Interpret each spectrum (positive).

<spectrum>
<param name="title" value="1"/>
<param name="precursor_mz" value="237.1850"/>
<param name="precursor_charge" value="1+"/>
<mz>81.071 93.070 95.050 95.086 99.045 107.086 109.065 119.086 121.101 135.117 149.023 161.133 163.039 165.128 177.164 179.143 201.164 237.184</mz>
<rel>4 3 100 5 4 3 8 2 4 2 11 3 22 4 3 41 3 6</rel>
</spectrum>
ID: Composition C15H25O2+; not identified further. Observed at 9.9 min.
Peaks: 95.050 C6H7O+ (loss of C9H18O); 95.086 C7H11+ (loss of C8H14O2); 99.045 C5H7O2+ (loss of C10H18); 109.065 C7H9O+ (loss of C8H16O); 179.143 C12H19O+ (loss of C3H6O); 237.184 C15H25O2+ (precursor)

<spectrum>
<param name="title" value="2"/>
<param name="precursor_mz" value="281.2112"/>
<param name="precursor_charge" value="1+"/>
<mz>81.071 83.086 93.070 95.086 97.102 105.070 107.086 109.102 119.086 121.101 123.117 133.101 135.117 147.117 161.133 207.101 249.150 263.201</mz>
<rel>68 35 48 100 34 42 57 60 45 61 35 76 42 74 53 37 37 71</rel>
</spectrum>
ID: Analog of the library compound (CC1=C(CO)C2(C)CCCC(C)(C)C2C(=O)C1); mass difference +44.0262, +C2H4O. Formula C17H28O3, [M+H]+. The link is tentative. Observed at 9.9 min.
Peaks: 81.071 C6H9+; 93.070 C7H9+ (loss of C10H20O3); 95.086 C7H11+ (loss of C10H18O3); 105.070 C8H9+ (loss of C9H20O3); 107.086 C8H11+ (loss of C9H18O3); 109.102 C8H13+ (loss of C9H16O3); 119.086 C9H11+ (loss of C8H18O3); 121.101 C9H13+ (loss of C8H16O3); 123.117 C9H15+ (loss of C8H14O3); 133.101 C10H13+ (loss of C7H16O3); 135.117 C10H15+ (loss of C7H14O3); 147.117 C11H15+ (loss of C6H14O3); 161.133 C12H17+ (loss of C5H12O3); 263.201 C17H27O2+ (loss of H2O)

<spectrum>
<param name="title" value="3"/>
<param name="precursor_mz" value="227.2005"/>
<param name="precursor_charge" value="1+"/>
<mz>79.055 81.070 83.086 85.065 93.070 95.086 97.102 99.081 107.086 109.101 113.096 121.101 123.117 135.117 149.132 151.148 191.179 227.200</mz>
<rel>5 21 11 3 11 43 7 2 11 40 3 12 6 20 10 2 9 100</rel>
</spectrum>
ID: C14H27O2+; most likely C14H26O2 as [M+H]+. No structure assigned. Observed at 10.0 min.
Possible structures for C14H26O2 [M+H]+ (probability): 14-hydroxytetradec-9-en-2-one, CC(=O)CCCCCCC=CCCCCO: 14%; not listed: 86%
Peaks: 79.055 C6H7+ (loss of C8H20O2); 81.070 C6H9+ (loss of C8H18O2); 83.086 C6H11+ (loss of C8H16O2); 85.065 C5H9O+ (loss of C9H18O); 93.070 C7H9+ (loss of C7H18O2); 95.086 C7H11+ (loss of C7H16O2); 97.102 C7H13+ (loss of C7H14O2); 99.081 C6H11O+ (loss of C8H16O); 107.086 C8H11+ (loss of C6H16O2); 109.101 C8H13+ (loss of C6H14O2); 113.096 C7H13O+ (loss of C7H14O); 121.101 C9H13+ (loss of C5H14O2); 123.117 C9H15+ (loss of C5H12O2); 149.132 C11H17+ (loss of C3H10O2); 151.148 C11H19+ (loss of C3H8O2); 191.179 C14H23+ (loss of 2 H2O); 227.200 C14H27O2+ (precursor)

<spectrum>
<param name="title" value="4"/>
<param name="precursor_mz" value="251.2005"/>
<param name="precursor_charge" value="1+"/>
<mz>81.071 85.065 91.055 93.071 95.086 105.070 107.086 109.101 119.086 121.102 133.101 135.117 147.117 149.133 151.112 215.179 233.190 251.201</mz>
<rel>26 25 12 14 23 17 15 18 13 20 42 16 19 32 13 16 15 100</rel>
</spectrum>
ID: Composition C16H27O2+; not identified further. Observed at 10.0 min.
Peaks: 81.071 C6H9+ (loss of C10H18O2); 85.065 C5H9O+ (loss of C11H18O); 91.055 C7H7+ (loss of C9H20O2); 93.071 C7H9+ (loss of C9H18O2); 95.086 C7H11+ (loss of C9H16O2); 105.070 C8H9+ (loss of C8H18O2); 107.086 C8H11+ (loss of C8H16O2); 109.101 C8H13+ (loss of C8H14O2); 119.086 C9H11+ (loss of C7H16O2); 121.102 C9H13+ (loss of C7H14O2); 133.101 C10H13+ (loss of C6H14O2); 135.117 C10H15+ (loss of C6H12O2); 147.117 C11H15+ (loss of C5H12O2); 149.133 C11H17+ (loss of C5H10O2); 151.112 C10H15O+ (loss of C6H12O); 215.179 C16H23+ (loss of 2 H2O); 251.201 C16H27O2+ (precursor)

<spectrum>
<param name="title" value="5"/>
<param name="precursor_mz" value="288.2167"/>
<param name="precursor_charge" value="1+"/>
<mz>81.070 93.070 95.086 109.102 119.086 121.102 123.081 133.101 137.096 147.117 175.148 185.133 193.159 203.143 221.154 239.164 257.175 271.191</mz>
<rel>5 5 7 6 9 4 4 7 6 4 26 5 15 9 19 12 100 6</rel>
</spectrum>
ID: C15H30NO4+; most likely C15H26O4 as [M+NH4]+. No structure assigned. Observed at 10.0 min.
Peaks: 81.070 C6H9+; 93.070 C7H9+ (loss of C8H21NO4); 95.086 C7H11+ (loss of C8H19NO4); 109.102 C8H13+ (loss of C7H17NO4); 119.086 C9H11+ (loss of C6H19NO4); 123.081 C8H11O+ (loss of C7H19NO3); 133.101 C10H13+ (loss of C5H17NO4); 137.096 C9H13O+ (loss of C6H17NO3); 175.148 C13H19+ (loss of C2H11NO4); 185.133 C14H17+ (loss of CH13NO4); 193.159 C13H21O+ (loss of C2H9NO3); 203.143 C14H19O+ (loss of CH11NO3); 221.154 C14H21O2+ (loss of CH9NO2); 239.164 C14H23O3+ (loss of CH7NO); 257.175 C14H25O4+ (loss of CH5N); 271.191 C15H27O4+ (loss of NH3)

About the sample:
Source given for the study: environmental samples
Instrument: Q Exactive
Preparation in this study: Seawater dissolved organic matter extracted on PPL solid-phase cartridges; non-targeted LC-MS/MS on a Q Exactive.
Extract: PPL solid-phase extraction
Setting: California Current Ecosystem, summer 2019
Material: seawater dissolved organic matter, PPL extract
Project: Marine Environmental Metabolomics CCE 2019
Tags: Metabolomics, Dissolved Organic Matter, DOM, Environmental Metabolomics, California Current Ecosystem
